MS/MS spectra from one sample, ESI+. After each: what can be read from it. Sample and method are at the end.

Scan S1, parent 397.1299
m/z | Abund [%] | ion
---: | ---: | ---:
159.0441 | 27 | C10H7O2+
161.0595 | 4 | 
175.0387 | 4 | C10H7O3+
189.0547 | 50 | C11H9O3+
191.0336 | 3 | 
191.0703 | 100 | C11H11O3+
207.0651 | 5 | C11H11O4+
249.0914 | 4 | 
277.0861 | 8 | C18H13O3+
305.0804 | 7 | 
319.0952 | 5 | 
333.0752 | 3 | 
337.0749 | 5 | 
337.1073 | 5 | C20H17O5+ (C2H4O2 lost)
347.0918 | 5 | C21H15O5+ (CH6O2 lost)
365.0637 | 6 | 
365.1017 | 14 | C21H17O6+ (CH4O lost)
397.1246 | 4 | precursor
Result: Composition C22H21O7+; not identified further. Confidence 0.97. Elutes at 310 s.
Ranked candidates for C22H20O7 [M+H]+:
Preussomerin YT2, COC1CCC23Oc4cccc5c4C(Oc4ccc(O)c1c42)(O3)C(OC)CC5=O: 0.13
COC(=O)C1=COC2OC3C(=Cc4ccc(C)c(OC)c4)C(=O)OC34C=CC1C24: 0.03
other: 0.84

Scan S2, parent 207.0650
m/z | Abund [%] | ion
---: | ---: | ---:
91.0547 | 11 | C7H7+
119.0494 | 15 | C8H7O+ (C3H4O3 lost)
129.0337 | 3 | 
147.0440 | 100 | C9H7O2+ (C2H4O2 lost)
151.0752 | 2 | 
165.0546 | 27 | C9H9O3+ (C2H2O lost)
175.0389 | 82 | C10H7O3+ (CH4O lost)
179.0705 | 3 | 
193.0495 | 63 | C10H9O4+ (CH2 lost)
207.0652 | 39 | precursor
Result: Composition C11H11O4+; not identified further. Confidence 1.00. Elutes at 310 s.

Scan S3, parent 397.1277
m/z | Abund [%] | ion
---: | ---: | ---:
131.0492 | 2 | 
159.0441 | 29 | C10H7O2+
175.0386 | 4 | 
189.0547 | 27 | C11H9O3+
190.0626 | 2 | 
191.0703 | 100 | C11H11O3+
193.0493 | 2 | 
207.0660 | 3 | 
249.0905 | 2 | 
277.0860 | 4 | C18H13O3+
305.0800 | 3 | 
309.1111 | 2 | 
319.0949 | 4 | 
337.1070 | 3 | 
365.0638 | 2 | 
365.1018 | 7 | C21H17O6+ (CH4O lost)
379.3123 | 3 | 
397.1279 | 3 | precursor
Result: Composition C22H21O7+; not identified further. Confidence 0.99. Elutes at 310 s.

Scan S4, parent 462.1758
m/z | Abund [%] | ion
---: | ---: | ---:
147.0440 | 9 | C9H7O2+
165.0546 | 2 | 
175.0389 | 27 | C10H7O3+
179.0704 | 2 | 
193.0496 | 25 | C10H9O4+
207.0651 | 100 | C11H11O4+
303.0646 | 2 | 
331.0600 | 1 | 
335.0918 | 1 | 
363.0861 | 6 | C21H15O6+ (C2H13NO3 lost)
Result: Ion formula probably C23H28NO9+. Confidence 0.80. Elutes at 311 s.

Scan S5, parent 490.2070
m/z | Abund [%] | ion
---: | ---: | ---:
147.0440 | 8 | C9H7O2+
165.0546 | 3 | 
175.0390 | 26 | C10H7O3+
179.0704 | 2 | 
193.0496 | 26 | C10H9O4+
207.0652 | 100 | C11H11O4+
303.0664 | 1 | 
335.0909 | 1 | 
363.0861 | 4 | 
381.0944 | 1 | 
Result: Ion formula probably C25H32NO9+. Confidence 0.51. Elutes at 312 s.

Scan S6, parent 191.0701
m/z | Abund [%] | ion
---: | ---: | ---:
77.0391 | 2 | C6H5+
79.0549 | 3 | C6H7+
91.0547 | 3 | C7H7+
95.0497 | 4 | C6H7O+ (C5H4O2 lost)
103.0546 | 5 | C8H7+ (C3H4O3 lost)
117.0701 | 1 | C9H9+ (C2H2O3 lost)
119.0858 | 8 | C9H11+ (C2O3 lost)
131.0492 | 18 | C9H7O+ (C2H4O2 lost)
132.0572 | 3 | 
135.0806 | 3 | C9H11O+ (C2O2 lost)
149.0599 | 2 | C9H9O2+ (C2H2O lost)
159.0441 | 100 | C10H7O2+ (CH4O lost)
163.0755 | 2 | C10H11O2+ (CO lost)
191.0702 | 87 | precursor
Result: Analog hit: Sinapyl alcohol | COc1cc(C=CCO)cc(OC)c1O | [M+H-H2O]+ | delta -2.0157 | -H2. Ion formula C11H11O3+. The link is tentative. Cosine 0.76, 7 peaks. Co-elutes with S1, which gives this ion as a fragment: possibly formed in the source. Elutes at 312 s.

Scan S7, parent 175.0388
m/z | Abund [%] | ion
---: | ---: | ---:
84.9602 | 1 | 
85.9511 | 1 | 
91.0547 | 36 | C7H7+ (C3O3 lost)
92.9502 | 4 | 
119.0494 | 43 | C8H7O+ (C2O2 lost)
119.0862 | 3 | 
128.8415 | 1 | 
131.9678 | 2 | 
133.1015 | 2 | 
147.0440 | 100 | C9H7O2+ (CO lost)
148.9776 | 1 | 
157.0429 | 3 | 
165.0547 | 25 | 
175.0390 | 15 | precursor
Result: Composition C10H7O3+; not identified further. Confidence 1.00. Elutes at 313 s.

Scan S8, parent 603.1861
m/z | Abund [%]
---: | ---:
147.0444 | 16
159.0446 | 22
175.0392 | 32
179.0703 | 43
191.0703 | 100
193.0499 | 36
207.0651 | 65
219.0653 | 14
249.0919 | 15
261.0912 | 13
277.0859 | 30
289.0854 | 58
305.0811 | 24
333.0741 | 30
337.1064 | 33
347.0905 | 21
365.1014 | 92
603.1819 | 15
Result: No confident match or formula. Elutes at 314 s.

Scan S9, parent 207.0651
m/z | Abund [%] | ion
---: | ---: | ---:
91.0547 | 14 | C7H7+
115.9644 | 2 | 
119.0493 | 16 | C8H7O+ (C3H4O3 lost)
129.0335 | 2 | 
147.0440 | 100 | C9H7O2+ (C2H4O2 lost)
151.0753 | 2 | 
165.0546 | 42 | C9H9O3+ (C2H2O lost)
175.0389 | 81 | C10H7O3+ (CH4O lost)
179.0701 | 4 | 
193.0495 | 72 | C10H9O4+ (CH2 lost)
207.0651 | 33 | precursor
Result: Composition C11H11O4+; not identified further. Confidence 1.00. Elutes at 315 s.

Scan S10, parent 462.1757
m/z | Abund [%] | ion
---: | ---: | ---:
91.0546 | 1 | 
119.0494 | 1 | 
147.0440 | 9 | C9H7O2+
165.0548 | 3 | 
175.0390 | 27 | C10H7O3+
179.0703 | 2 | 
193.0496 | 26 | C10H9O4+
207.0652 | 100 | C11H11O4+
363.0868 | 3 | 
Result: Ion formula probably C23H28NO9+. Confidence 0.80. Elutes at 316 s.

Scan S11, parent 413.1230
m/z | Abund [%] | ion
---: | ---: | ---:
147.0439 | 22 | C9H7O2+
165.0539 | 6 | 
175.0390 | 44 | C10H7O3+
179.0701 | 2 | 
189.0545 | 2 | 
191.0700 | 3 | 
193.0497 | 45 | C10H9O4+
205.0497 | 3 | 
207.0653 | 100 | C11H11O4+
247.0762 | 3 | 
275.0703 | 8 | C18H11O3+
303.0648 | 28 | C19H11O4+
307.0962 | 2 | 
331.0600 | 6 | C20H11O5+ (C2H10O3 lost)
335.0918 | 4 | 
363.0868 | 22 | C21H15O6+ (CH6O2 lost)
381.0970 | 4 | 
395.1106 | 2 | 
Result: Ion formula probably C22H21O8+. Confidence 0.59. Elutes at 317 s.

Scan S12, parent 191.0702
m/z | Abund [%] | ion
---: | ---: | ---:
77.0392 | 2 | C6H5+
79.0548 | 3 | C6H7+
91.0547 | 2 | C7H7+
95.0496 | 4 | C6H7O+ (C5H4O2 lost)
103.0546 | 5 | C8H7+ (C3H4O3 lost)
117.0701 | 1 | C9H9+ (C2H2O3 lost)
119.0858 | 8 | C9H11+ (C2O3 lost)
131.0492 | 19 | C9H7O+ (C2H4O2 lost)
132.0571 | 4 | 
135.0805 | 3 | C9H11O+ (C2O2 lost)
149.0598 | 3 | C9H9O2+ (C2H2O lost)
159.0440 | 100 | C10H7O2+ (CH4O lost)
163.0754 | 2 | C10H11O2+ (CO lost)
191.0702 | 79 | precursor
Result: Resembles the [M+H-H2O]+ spectrum of Sinapyl alcohol (COc1cc(C=CCO)cc(OC)c1O, m/z 193.0859); the precursor differs by -H2. Ion formula C11H11O3+. Treat the relationship as a lead only. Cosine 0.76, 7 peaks. Co-elutes with S8, which gives this ion as a fragment: possibly formed in the source. Elutes at 318 s.

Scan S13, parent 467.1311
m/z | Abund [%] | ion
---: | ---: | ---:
194.9357 | 2 | 
201.0525 | 4 | C10H10NaO3+
216.0759 | 3 | 
228.0419 | 1 | 
229.0474 | 10 | C11H10NaO4+
230.0550 | 2 | 
257.0407 | 2 | 
260.0659 | 7 | C12H13NaO5+•
261.0739 | 11 | C12H14NaO5+
262.9236 | 4 | 
313.0692 | 2 | C15H14NaO6+
347.1266 | 3 | C20H20NaO4+
379.1513 | 16 | C21H24NaO5+ (C2O4 lost)
391.1156 | 16 | C21H20NaO6+ (C2H4O3 lost)
403.0761 | 2 | 
423.1413 | 27 | C22H24NaO7+ (CO2 lost)
435.1052 | 37 | C22H20NaO8+ (CH4O lost)
467.1313 | 100 | precursor
Result: Composition C23H24NaO9+; not identified further. Confidence 0.97. Elutes at 319 s.

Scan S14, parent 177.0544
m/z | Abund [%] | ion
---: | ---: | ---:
77.0390 | 2 | 
79.0551 | 4 | 
81.0706 | 1 | 
91.0548 | 19 | C7H7+ (C3H2O3 lost)
93.0704 | 53 | C7H9+ (C3O3 lost)
95.0496 | 8 | C6H7O+ (C4H2O2 lost)
103.0546 | 4 | C8H7+ (C2H2O3 lost)
105.0702 | 6 | C8H9+ (C2O3 lost)
117.0700 | 2 | 
121.0650 | 29 | C8H9O+ (C2O2 lost)
128.9510 | 4 | 
131.0495 | 3 | 
135.9456 | 2 | 
145.0285 | 2 | 
149.0233 | 2 | 
149.0598 | 100 | C9H9O2+ (CO lost)
159.0436 | 2 | 
177.0546 | 42 | precursor
Result: Composition C10H9O3+; not identified further. Likely class: Benzofurans. Confidence 1.00. Elutes at 319 s.

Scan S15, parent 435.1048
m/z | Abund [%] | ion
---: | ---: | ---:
119.0854 | 5 | C9H11+
120.0892 | 7 | 
135.0806 | 3 | C9H11O+
147.0442 | 4 | C9H7O2+
175.0388 | 9 | C10H7O3+
176.0425 | 7 | 
179.0702 | 22 | C10H11O3+
180.0735 | 16 | 
193.0495 | 10 | C10H9O4+
194.0524 | 7 | 
202.1354 | 6 | 
207.0652 | 25 | C11H11O4+
208.0685 | 24 | 
229.0477 | 8 | C11H10NaO4+
230.1298 | 3 | 
391.1153 | 59 | C21H20NaO6+ (CO2 lost)
403.0789 | 12 | C21H16NaO7+ (CH4O lost)
435.1050 | 100 | precursor
Result: Ion C22H20NaO8+, likely [M+Na]+ of C22H20O8; structure open. Confidence 0.93. Elutes at 320 s.
Ranked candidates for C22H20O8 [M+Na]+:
COC(=O)C1C(c2ccc3c(c2)OCO3)C(C(=O)OC)C1c1ccc2c(c1)OCO2: 0.11
COc1cc(OC)c2c(c1)OC(=O)C1C3C(=O)Oc4cc(OC)cc(OC)c4C3C21: 0.06
COC(=O)C(=Cc1ccc(OC)c(OC)c1)C(=Cc1ccc2c(c1)OCO2)C(=O)O: 0.04
other: 0.79

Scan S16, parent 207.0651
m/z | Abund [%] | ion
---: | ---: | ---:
91.0547 | 13 | C7H7+
115.9643 | 2 | 
119.0493 | 17 | C8H7O+ (C3H4O3 lost)
129.0337 | 2 | 
147.0441 | 100 | C9H7O2+ (C2H4O2 lost)
151.0755 | 2 | 
165.0547 | 42 | C9H9O3+ (C2H2O lost)
175.0390 | 81 | C10H7O3+ (CH4O lost)
179.0702 | 4 | 
193.0496 | 71 | C10H9O4+ (CH2 lost)
207.0652 | 37 | precursor
Result: Composition C11H11O4+; not identified further. Confidence 1.00. Elutes at 321 s.

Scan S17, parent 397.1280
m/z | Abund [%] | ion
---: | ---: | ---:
119.0857 | 3 | 
131.0492 | 5 | C9H7O+
159.0441 | 37 | C10H7O2+
175.0390 | 2 | 
189.0546 | 13 | C11H9O3+
190.0624 | 2 | 
191.0702 | 100 | C11H11O3+
365.1018 | 8 | C21H17O6+ (CH4O lost)
397.1280 | 4 | precursor
Result: Composition C22H21O7+; not identified further. Confidence 0.99. Elutes at 321 s.

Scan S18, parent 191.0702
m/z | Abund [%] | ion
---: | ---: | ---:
77.0391 | 2 | C6H5+
79.0548 | 3 | C6H7+
91.0547 | 3 | C7H7+
95.0496 | 4 | C6H7O+ (C5H4O2 lost)
103.0546 | 5 | C8H7+ (C3H4O3 lost)
117.0700 | 2 | C9H9+ (C2H2O3 lost)
119.0857 | 7 | C9H11+ (C2O3 lost)
131.0492 | 18 | C9H7O+ (C2H4O2 lost)
132.0570 | 3 | 
135.0804 | 3 | C9H11O+ (C2O2 lost)
149.0598 | 3 | C9H9O2+ (C2H2O lost)
159.0441 | 100 | C10H7O2+ (CH4O lost)
163.0753 | 1 | C10H11O2+ (CO lost)
191.0702 | 82 | precursor
Result: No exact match. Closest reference: Sinapyl alcohol, COc1cc(C=CCO)cc(OC)c1O ([M+H-H2O]+ 193.0859), shifted by -2.0157 (-H2). That gives C11H11O3+. Treat the relationship as a lead only. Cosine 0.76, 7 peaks. May be an in-source fragment of S17. Elutes at 324 s.

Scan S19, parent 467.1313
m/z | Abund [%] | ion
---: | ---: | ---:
201.0516 | 3 | C10H10NaO3+
216.0750 | 3 | 
217.0841 | 2 | C11H14NaO3+
229.0469 | 10 | C11H10NaO4+
230.0544 | 3 | 
260.0661 | 5 | C12H13NaO5+•
261.0734 | 10 | C12H14NaO5+
262.9234 | 5 | 
269.0800 | 2 | 
313.0679 | 2 | C15H14NaO6+
326.3067 | 3 | 
347.1244 | 3 | 
379.1523 | 19 | C21H24NaO5+ (C2O4 lost)
391.1155 | 22 | C21H20NaO6+ (C2H4O3 lost)
403.0763 | 3 | 
423.1412 | 30 | C22H24NaO7+ (CO2 lost)
435.1052 | 37 | C22H20NaO8+ (CH4O lost)
467.1313 | 100 | precursor
Result: Ion C23H24NaO9+, likely [M+Na]+ of C23H24O9; structure open. Confidence 0.97. Elutes at 324 s.

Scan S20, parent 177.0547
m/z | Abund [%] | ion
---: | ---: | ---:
77.0393 | 2 | 
79.0549 | 3 | 
81.0705 | 1 | 
91.0547 | 18 | C7H7+ (C3H2O3 lost)
93.0704 | 47 | C7H9+ (C3O3 lost)
95.0497 | 7 | C6H7O+ (C4H2O2 lost)
103.0545 | 5 | C8H7+ (C2H2O3 lost)
105.0704 | 6 | C8H9+ (C2O3 lost)
107.0495 | 1 | 
117.0701 | 1 | 
121.0650 | 28 | C8H9O+ (C2O2 lost)
128.9512 | 4 | 
131.0493 | 4 | 
145.0286 | 1 | 
149.0233 | 2 | 
149.0598 | 100 | C9H9O2+ (CO lost)
159.0439 | 2 | 
177.0546 | 38 | precursor
Result: Composition C10H9O3+; not identified further. Likely class: Benzofurans. Confidence 1.00. Elutes at 325 s.

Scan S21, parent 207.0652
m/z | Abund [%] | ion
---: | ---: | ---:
91.0547 | 13 | C7H7+
115.9642 | 3 | 
119.0493 | 16 | C8H7O+ (C3H4O3 lost)
129.0336 | 2 | 
147.0440 | 100 | C9H7O2+ (C2H4O2 lost)
151.0755 | 2 | 
165.0546 | 44 | C9H9O3+ (C2H2O lost)
175.0390 | 86 | C10H7O3+ (CH4O lost)
179.0702 | 4 | C10H11O3+ (CO lost)
193.0495 | 74 | C10H9O4+ (CH2 lost)
207.0652 | 39 | precursor
Result: Composition C11H11O4+; not identified further. Confidence 1.00. Elutes at 327 s.

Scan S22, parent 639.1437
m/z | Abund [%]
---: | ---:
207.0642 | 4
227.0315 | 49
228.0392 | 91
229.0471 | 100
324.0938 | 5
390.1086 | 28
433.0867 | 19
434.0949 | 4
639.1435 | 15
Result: Unassigned. Elutes at 327 s.

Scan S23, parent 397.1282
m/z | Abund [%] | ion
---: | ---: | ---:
147.0441 | 16 | C9H7O2+
159.0441 | 28 | C10H7O2+
165.0547 | 6 | C9H9O3+
175.0390 | 34 | C10H7O3+
189.0547 | 12 | C11H9O3+
190.0624 | 18 | C11H10O3+•
191.0703 | 100 | C11H11O3+
193.0496 | 34 | C10H9O4+
207.0652 | 47 | C11H11O4+
261.0912 | 7 | C18H13O2+
289.0858 | 8 | C19H13O3+
291.1011 | 5 | 
292.1092 | 5 | 
319.0960 | 11 | 
337.1069 | 19 | C20H17O5+ (C2H4O2 lost)
347.0919 | 7 | C21H15O5+ (CH6O2 lost)
351.1222 | 6 | 
365.1017 | 22 | C21H17O6+ (CH4O lost)
Result: Composition C22H21O7+; not identified further. Confidence 0.97. Elutes at 327 s.
Ranked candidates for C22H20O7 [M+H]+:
Preussomerin YT2, COC1CCC23Oc4cccc5c4C(Oc4ccc(O)c1c42)(O3)C(OC)CC5=O: 0.13
COC(=O)C1=COC2OC3C(=Cc4ccc(C)c(OC)c4)C(=O)OC34C=CC1C24: 0.03
other: 0.84

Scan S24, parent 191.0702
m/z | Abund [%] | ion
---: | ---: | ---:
77.0391 | 2 | C6H5+
79.0548 | 3 | C6H7+
91.0548 | 3 | C7H7+
95.0496 | 4 | C6H7O+ (C5H4O2 lost)
103.0546 | 5 | C8H7+ (C3H4O3 lost)
117.0699 | 2 | C9H9+ (C2H2O3 lost)
119.0858 | 7 | C9H11+ (C2O3 lost)
131.0492 | 18 | C9H7O+ (C2H4O2 lost)
132.0569 | 3 | 
135.0805 | 2 | C9H11O+ (C2O2 lost)
149.0598 | 3 | C9H9O2+ (C2H2O lost)
159.0440 | 100 | C10H7O2+ (CH4O lost)
163.0755 | 2 | C10H11O2+ (CO lost)
191.0702 | 84 | precursor
Result: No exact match. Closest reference: Sinapyl alcohol, COc1cc(C=CCO)cc(OC)c1O ([M+H-H2O]+ 193.0859), shifted by -2.0157 (-H2). That gives C11H11O3+. The scaffold is a hypothesis. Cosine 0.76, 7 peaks. Co-elutes with S23, which gives this ion as a fragment: possibly formed in the source. Elutes at 329 s.

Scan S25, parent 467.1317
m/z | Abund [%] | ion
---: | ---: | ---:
173.0264 | 2 | 
177.0544 | 2 | C10H9O3+
194.9362 | 2 | 
201.0525 | 2 | C10H10NaO3+
205.0497 | 5 | C11H9O4+
229.0466 | 10 | C11H10NaO4+
257.0426 | 2 | C12H10NaO5+
260.0652 | 3 | C12H13NaO5+•
261.0734 | 9 | C12H14NaO5+
262.9225 | 6 | 
326.2795 | 2 | 
347.1287 | 3 | C22H19O4+
357.1476 | 3 | 
379.1516 | 16 | C21H24NaO5+ (C2O4 lost)
391.1157 | 16 | C21H20NaO6+ (C2H4O3 lost)
423.1422 | 25 | C22H24NaO7+ (CO2 lost)
435.1054 | 34 | C22H20NaO8+ (CH4O lost)
467.1314 | 100 | precursor
Result: Ion C23H24NaO9+, likely [M+Na]+ of C23H24O9; structure open. Confidence 0.96. Elutes at 330 s.

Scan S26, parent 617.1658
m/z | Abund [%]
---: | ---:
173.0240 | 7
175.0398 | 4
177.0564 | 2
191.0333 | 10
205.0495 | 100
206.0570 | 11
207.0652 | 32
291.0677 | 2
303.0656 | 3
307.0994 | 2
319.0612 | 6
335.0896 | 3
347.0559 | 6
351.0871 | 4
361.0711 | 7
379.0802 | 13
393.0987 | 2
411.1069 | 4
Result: Not annotated. Elutes at 331 s.

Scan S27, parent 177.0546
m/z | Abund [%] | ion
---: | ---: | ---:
77.0391 | 1 | 
79.0548 | 3 | 
81.0702 | 2 | 
91.0547 | 19 | C7H7+ (C3H2O3 lost)
93.0704 | 52 | C7H9+ (C3O3 lost)
95.0497 | 8 | C6H7O+ (C4H2O2 lost)
103.0545 | 3 | 
105.0702 | 5 | C8H9+ (C2O3 lost)
117.0699 | 2 | 
121.0650 | 29 | C8H9O+ (C2O2 lost)
128.9512 | 4 | 
131.0493 | 3 | 
134.0363 | 1 | 
135.9455 | 2 | 
149.0234 | 2 | 
149.0598 | 100 | C9H9O2+ (CO lost)
159.0445 | 3 | 
177.0547 | 42 | precursor
Result: Composition C10H9O3+; not identified further. Likely class: Benzofurans. Possibly formed in the source. Confidence 1.00. Elutes at 331 s.

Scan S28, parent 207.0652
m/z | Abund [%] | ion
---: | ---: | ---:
91.0547 | 13 | C7H7+
115.9643 | 3 | 
119.0494 | 15 | C8H7O+ (C3H4O3 lost)
129.0334 | 2 | 
147.0440 | 100 | C9H7O2+ (C2H4O2 lost)
151.0756 | 2 | 
165.0546 | 42 | C9H9O3+ (C2H2O lost)
175.0389 | 85 | C10H7O3+ (CH4O lost)
179.0700 | 4 | 
193.0496 | 72 | C10H9O4+ (CH2 lost)
207.0652 | 39 | precursor
Result: Composition C11H11O4+; not identified further. Confidence 1.00. Elutes at 332 s.

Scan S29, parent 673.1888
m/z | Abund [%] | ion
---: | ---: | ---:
229.0471 | 100 | C11H10NaO4+
230.0554 | 4 | 
231.0256 | 14 | 
243.0630 | 7 | C12H12NaO4+
245.0418 | 14 | C11H10NaO5+
247.0571 | 2 | 
255.0642 | 3 | 
259.0587 | 5 | C12H12NaO5+
260.0650 | 9 | 
313.2741 | 6 | 
314.2768 | 10 | 
391.1167 | 5 | C21H20NaO6+
435.1047 | 15 | C22H20NaO8+
466.1235 | 29 | C23H23NaO9+•
467.1301 | 18 | C32H19O4+
597.1748 | 5 | 
641.1632 | 11 | C33H30NaO12+ (CH4O lost)
673.1888 | 91 | precursor
Result: Ion C34H34NaO13+, likely [M+Na]+ of C34H34O13; structure open. Confidence 0.97. Elutes at 333 s.

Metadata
Organism or sample type: Stachytarpheta cayennensis
Acquired on: Q Exactive
Sample metadata: latitude and longitude as deposited: 21.62 N, 158.01 W; extract: methanol-water (4:1); method: C18 reverse phase, positive mode, Q Exactive; material: plant
Project: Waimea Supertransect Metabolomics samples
